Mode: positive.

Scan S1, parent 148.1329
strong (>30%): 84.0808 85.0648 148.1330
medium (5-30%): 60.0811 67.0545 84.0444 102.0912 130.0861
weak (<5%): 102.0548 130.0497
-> Ion formula C7H18NO2+; adduct and structure open. Estimated probability 0.99. RT 18 s.

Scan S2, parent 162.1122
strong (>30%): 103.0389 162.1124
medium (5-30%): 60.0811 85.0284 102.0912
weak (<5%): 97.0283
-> Ion formula C7H16NO3+; adduct and structure open. Estimated probability 1.00. RT 17 s.

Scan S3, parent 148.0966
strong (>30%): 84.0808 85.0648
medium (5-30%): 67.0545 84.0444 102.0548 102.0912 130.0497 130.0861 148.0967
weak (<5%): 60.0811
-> Ion formula C6H14NO3+; adduct and structure open. Estimated probability 1.00. RT 15 s.

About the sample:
Sample origin: Homo sapiens
Mass spectrometer: Q Exactive
Study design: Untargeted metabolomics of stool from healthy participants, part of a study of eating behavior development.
Method: C18 RP-UHPLC, Q Exactive, positive mode
Extract: ethanol-water (9:1)
Material: stool
Clinical group: healthy
Project: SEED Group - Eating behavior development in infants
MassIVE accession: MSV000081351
